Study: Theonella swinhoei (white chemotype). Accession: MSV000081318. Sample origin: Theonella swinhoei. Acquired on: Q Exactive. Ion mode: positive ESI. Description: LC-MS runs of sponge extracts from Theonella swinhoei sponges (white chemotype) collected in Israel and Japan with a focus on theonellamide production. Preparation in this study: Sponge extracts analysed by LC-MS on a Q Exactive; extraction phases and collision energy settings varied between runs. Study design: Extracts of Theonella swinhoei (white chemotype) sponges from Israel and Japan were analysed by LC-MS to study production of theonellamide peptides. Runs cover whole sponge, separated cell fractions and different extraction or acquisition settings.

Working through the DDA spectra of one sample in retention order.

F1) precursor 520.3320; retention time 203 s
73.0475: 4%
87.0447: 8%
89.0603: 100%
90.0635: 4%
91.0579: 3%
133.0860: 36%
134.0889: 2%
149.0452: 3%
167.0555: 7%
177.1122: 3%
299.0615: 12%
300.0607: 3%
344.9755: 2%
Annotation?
Tentative: undecaethylene glycol (C22H46O12, [M+NH4]+), OCCOCCOCCOCCOCCOCCOCCOCCOCCOCCOCCO, or a close isomer. Class: Organic oxygen compounds > Organooxygen compounds.
Peak assignments: 87.0447 C4H7O2+; 89.0603 C4H9O2+; 133.0860 C6H13O3+; 177.1122 C8H17O4+

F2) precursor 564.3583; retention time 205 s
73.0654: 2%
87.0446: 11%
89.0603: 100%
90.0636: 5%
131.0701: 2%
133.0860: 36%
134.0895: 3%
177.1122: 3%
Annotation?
C24H50O13, [M+NH4]+: dodecaethylene glycol or an isomer (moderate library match). OCCOCCOCCOCCOCCOCCOCCOCCOCCOCCOCCOCCO. (Organic oxygen compounds / Organooxygen compounds).
Peak assignments: 73.0654 C4H9O+; 87.0446 C4H7O2+; 89.0603 C4H9O2+; 131.0701 C6H11O3+; 133.0860 C6H13O3+; 177.1122 C8H17O4+

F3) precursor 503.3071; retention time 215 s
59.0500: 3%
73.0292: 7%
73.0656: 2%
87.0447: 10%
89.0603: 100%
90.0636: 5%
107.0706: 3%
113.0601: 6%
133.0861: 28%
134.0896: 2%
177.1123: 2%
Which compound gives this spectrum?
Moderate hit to undecaethylene glycol, OCCOCCOCCOCCOCCOCCOCCOCCOCCOCCOCCO; C22H46O12 as [M+H]+. The formula is firmer than the structure. Compound class: Organic oxygen compounds > Organooxygen compounds.
Peak assignments: 87.0447 C4H7O2+; 89.0603 C4H9O2+; 107.0706 C4H11O3+; 133.0861 C6H13O3+; 177.1123 C8H17O4+

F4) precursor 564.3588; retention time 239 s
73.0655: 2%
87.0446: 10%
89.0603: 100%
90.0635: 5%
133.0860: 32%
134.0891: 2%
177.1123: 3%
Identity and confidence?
Tentative: dodecaethylene glycol (C24H50O13, [M+NH4]+), OCCOCCOCCOCCOCCOCCOCCOCCOCCOCCOCCOCCO, or a close isomer. (Organic oxygen compounds / Organooxygen compounds).
Peak assignments: 73.0655 C4H9O+; 87.0446 C4H7O2+; 89.0603 C4H9O2+; 133.0860 C6H13O3+; 177.1123 C8H17O4+

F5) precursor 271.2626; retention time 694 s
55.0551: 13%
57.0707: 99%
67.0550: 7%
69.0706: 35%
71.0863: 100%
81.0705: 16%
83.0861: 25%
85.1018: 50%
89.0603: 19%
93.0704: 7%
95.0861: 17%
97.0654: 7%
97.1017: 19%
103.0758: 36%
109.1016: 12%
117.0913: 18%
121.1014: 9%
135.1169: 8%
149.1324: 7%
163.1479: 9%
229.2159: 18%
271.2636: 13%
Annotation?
C17H35O2+ fits the precursor and fragments; [M+H]+ of C17H34O2. Structure not assigned.
Peak assignments: 55.0551 C4H7+; 57.0707 C4H9+; 67.0550 C5H7+; 69.0706 C5H9+; 71.0863 C5H11+; 81.0705 C6H9+; 83.0861 C6H11+; 85.1018 C6H13+; 93.0704 C7H9+; 95.0861 C7H11+; 97.0654 C6H9O+; 97.1017 C7H13+; 103.0758 C5H11O2+; 109.1016 C8H13+; 117.0913 C6H13O2+; 121.1014 C9H13+; 135.1169 C10H15+; 149.1324 C11H17+; 271.2636 C17H35O2+ (precursor)

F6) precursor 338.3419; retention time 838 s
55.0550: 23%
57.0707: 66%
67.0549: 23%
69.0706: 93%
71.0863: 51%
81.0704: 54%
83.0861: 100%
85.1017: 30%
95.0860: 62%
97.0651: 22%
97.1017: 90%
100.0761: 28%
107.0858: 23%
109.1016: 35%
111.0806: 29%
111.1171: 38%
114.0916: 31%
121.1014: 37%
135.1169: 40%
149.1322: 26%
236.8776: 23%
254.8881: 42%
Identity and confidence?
C22H43NO, seen as [M+H]+: FA 22:1 amide. Belongs to fatty acid amide.
Peak assignments: 55.0550 C4H7+; 57.0707 C4H9+; 67.0549 C5H7+; 69.0706 C5H9+; 71.0863 C5H11+; 81.0704 C6H9+; 83.0861 C6H11+; 85.1017 C6H13+; 95.0860 C7H11+; 97.0651 C6H9O+; 97.1017 C7H13+; 100.0761 C5H10NO+; 107.0858 C8H11+; 109.1016 C8H13+; 111.0806 C7H11O+; 111.1171 C8H15+; 114.0916 C6H12NO+; 121.1014 C9H13+; 135.1169 C10H15+; 149.1322 C11H17+

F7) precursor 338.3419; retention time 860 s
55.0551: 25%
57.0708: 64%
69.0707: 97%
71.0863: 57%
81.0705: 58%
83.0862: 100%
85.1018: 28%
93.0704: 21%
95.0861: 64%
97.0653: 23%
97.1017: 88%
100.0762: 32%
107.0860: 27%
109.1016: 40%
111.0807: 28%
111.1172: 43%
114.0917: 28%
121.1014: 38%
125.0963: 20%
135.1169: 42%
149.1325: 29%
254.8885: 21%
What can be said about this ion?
Lipid FA 22:1 amide (C22H43NO, [M+H]+), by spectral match. Class: fatty acid amide.
Peak assignments: 55.0551 C4H7+; 57.0708 C4H9+; 69.0707 C5H9+; 71.0863 C5H11+; 81.0705 C6H9+; 83.0862 C6H11+; 85.1018 C6H13+; 93.0704 C7H9+; 95.0861 C7H11+; 97.0653 C6H9O+; 97.1017 C7H13+; 100.0762 C5H10NO+; 107.0860 C8H11+; 109.1016 C8H13+; 111.0807 C7H11O+; 111.1172 C8H15+; 114.0917 C6H12NO+; 121.1014 C9H13+; 125.0963 C8H13O+; 135.1169 C10H15+; 149.1325 C11H17+

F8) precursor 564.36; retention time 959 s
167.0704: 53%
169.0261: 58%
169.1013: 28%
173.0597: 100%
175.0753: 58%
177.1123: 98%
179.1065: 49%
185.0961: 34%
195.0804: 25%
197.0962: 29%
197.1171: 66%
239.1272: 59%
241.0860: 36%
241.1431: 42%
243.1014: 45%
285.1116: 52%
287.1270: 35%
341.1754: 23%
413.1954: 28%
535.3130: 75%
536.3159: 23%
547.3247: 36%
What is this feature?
No confident match or formula.

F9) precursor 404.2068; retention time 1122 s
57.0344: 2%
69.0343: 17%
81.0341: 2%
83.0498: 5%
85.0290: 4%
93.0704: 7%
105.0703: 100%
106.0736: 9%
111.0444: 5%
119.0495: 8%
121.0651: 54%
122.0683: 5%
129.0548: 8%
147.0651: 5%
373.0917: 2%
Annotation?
Putatively Prazobind (C23H27N5O3, [M+H-H2O]+): COc1cc2nc(N3CCN(C(=O)C4=CC5C=CC4CC5)CC3)nc(N)c2cc1OC.
Peak assignments: 69.0343 C4H5O+; 93.0704 C7H9+; 105.0703 C8H9+ (*C1=CC2C=CC1CC2); 121.0651 C8H9O+

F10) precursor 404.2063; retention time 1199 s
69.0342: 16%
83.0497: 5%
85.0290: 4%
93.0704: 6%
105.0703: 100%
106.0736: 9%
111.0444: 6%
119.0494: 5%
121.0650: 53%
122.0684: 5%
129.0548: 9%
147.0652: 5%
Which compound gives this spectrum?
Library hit: Prazobind; C23H27N5O3; [M+H-H2O]+; COc1cc2nc(N3CCN(C(=O)C4=CC5C=CC4CC5)CC3)nc(N)c2cc1OC.
Peak assignments: 69.0342 C4H5O+; 93.0704 C7H9+; 105.0703 C8H9+ (*C1=CC2C=CC1CC2); 121.0650 C8H9O+

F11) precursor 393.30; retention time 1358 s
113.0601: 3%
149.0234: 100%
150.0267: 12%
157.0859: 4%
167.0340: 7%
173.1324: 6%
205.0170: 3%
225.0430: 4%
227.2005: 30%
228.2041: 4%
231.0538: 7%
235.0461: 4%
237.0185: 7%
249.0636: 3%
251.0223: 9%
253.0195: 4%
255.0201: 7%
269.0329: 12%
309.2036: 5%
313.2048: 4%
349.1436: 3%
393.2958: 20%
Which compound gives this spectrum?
No confident match or formula.

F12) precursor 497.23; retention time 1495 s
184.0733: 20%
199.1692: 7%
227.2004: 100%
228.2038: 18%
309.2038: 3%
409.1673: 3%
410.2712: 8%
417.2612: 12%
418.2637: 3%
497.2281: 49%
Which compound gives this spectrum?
No annotation.
